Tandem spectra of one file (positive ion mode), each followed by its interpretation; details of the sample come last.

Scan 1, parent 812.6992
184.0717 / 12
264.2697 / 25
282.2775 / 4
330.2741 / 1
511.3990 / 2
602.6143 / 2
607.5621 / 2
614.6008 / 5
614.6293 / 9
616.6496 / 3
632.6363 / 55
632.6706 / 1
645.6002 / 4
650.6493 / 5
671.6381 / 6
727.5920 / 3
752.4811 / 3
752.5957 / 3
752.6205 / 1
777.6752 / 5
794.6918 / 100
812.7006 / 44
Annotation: Ion C48H94NO8+, likely [M+H]+ of C48H93NO8; structure open. It comes off at 8.4 min.
Peaks:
  264.2697: C18H34N+
  614.6293: C42H80NO+
  632.6363: C42H82NO2+
  645.6002: C39H81O6+
  650.6493: C42H84NO3+
  671.6381: C45H83O3+
  794.6918: C48H92NO7+ (loss of H2O)
  812.7006: C48H94NO8+ (precursor)

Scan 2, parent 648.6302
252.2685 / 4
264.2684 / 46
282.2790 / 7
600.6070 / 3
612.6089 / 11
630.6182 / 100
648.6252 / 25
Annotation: Level 3: Cer 18:1;O2/24:1 | C42H81NO3 | [M+H]+. It comes off at 8.4 min.
Peaks:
  252.2685: C17H34N+
  264.2684: C18H34N+
  282.2790: C18H36NO+
  612.6089: C42H78NO+ (loss of 2 H2O)
  630.6182: C42H80NO2+ (loss of H2O)
  648.6252: C42H82NO3+ (precursor)

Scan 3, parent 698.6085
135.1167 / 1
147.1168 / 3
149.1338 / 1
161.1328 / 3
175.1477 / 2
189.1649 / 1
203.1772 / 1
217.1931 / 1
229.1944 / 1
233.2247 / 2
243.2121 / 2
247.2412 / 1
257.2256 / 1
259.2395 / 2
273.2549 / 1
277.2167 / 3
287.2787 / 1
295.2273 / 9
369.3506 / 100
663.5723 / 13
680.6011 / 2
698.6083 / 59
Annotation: Ion C45H80NO4+, likely [M+NH4]+ of C45H76O4; structure open. It comes off at 8.4 min.
Peaks:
  295.2273: C18H31O3+
  369.3506: C27H45+
  663.5723: C45H75O3+ (loss of H2O + NH3)
  698.6083: C45H80NO4+ (precursor)

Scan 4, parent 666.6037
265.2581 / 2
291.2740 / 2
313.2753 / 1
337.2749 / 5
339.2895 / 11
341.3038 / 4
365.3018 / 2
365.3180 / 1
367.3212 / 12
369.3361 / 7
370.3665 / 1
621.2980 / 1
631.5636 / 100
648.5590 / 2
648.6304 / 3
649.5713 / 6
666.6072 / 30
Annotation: Ion C41H80NO5+, likely [M+NH4]+ of C41H76O5; structure open. It comes off at 8.5 min.
Peaks:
  337.2749: C21H37O3+
  339.2895: C21H39O3+
  341.3038: C21H41O3+
  367.3212: C23H43O3+
  369.3361: C23H45O3+
  631.5636: C41H75O4+ (loss of H2O + NH3)
  666.6072: C41H80NO5+ (precursor)

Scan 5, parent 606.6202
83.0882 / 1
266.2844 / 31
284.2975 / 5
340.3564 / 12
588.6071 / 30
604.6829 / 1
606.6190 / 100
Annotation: The ion is C40H80NO2+. It comes off at 8.6 min.
Peaks:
  266.2844: C18H36N+
  284.2975: C18H38NO+
  340.3564: C22H46NO+
  588.6071: C40H78NO+ (loss of H2O)
  606.6190: C40H80NO2+ (precursor)

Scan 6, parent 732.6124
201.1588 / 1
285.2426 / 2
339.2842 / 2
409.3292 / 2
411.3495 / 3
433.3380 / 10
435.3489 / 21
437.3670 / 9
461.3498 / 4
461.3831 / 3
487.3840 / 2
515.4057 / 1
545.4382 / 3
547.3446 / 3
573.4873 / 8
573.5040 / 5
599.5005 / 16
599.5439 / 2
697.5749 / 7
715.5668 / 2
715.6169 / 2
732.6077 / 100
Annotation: The ion is best explained as C45H82NO6+. It comes off at 8.7 min.
Peaks:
  285.2426: C17H33O3+
  411.3495: C25H47O4+
  435.3489: C27H47O4+
  437.3670: C27H49O4+
  461.3498: C28H47NO4+•
  461.3831: C26H53O6+
  573.4873: C37H65O4+
  599.5439: C40H71O3+
  697.5749: C45H77O5+ (loss of H2O + NH3)
  715.6169: C45H81NO5+•
  732.6077: C45H82NO6+ (precursor)

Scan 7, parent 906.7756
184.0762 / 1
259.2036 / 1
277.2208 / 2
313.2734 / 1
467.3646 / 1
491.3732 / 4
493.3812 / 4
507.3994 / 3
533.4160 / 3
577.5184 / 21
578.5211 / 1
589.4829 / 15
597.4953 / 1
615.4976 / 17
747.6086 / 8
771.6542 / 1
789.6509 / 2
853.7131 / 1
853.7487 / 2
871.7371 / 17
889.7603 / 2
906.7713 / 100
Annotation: The ion is C55H104NO8+. It comes off at 8.8 min.
Peaks:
  184.0762: C12H10NO+
  313.2734: C19H37O3+
  491.3732: C30H51O5+
  493.3812: C37H49+
  577.5184: C37H69O4+
  589.4829: C37H65O5+
  747.6086: C45H81NO7+•
  853.7487: C52H101O8+ (loss of C3H3N)
  871.7371: C55H99O7+ (loss of H2O + NH3)
  906.7713: C55H104NO8+ (precursor)

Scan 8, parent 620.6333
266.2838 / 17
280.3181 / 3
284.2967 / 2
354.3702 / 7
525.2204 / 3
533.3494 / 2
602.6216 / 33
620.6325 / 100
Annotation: The ion is C41H82NO2+. Likely class: Sphingolipids. It comes off at 8.8 min.
Peaks:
  266.2838: C18H36N+
  284.2967: C18H38NO+
  602.6216: C41H80NO+ (loss of H2O)
  620.6325: C41H82NO2+ (precursor)

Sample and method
Method: positive ion mode
Run type: pooled QC
Title: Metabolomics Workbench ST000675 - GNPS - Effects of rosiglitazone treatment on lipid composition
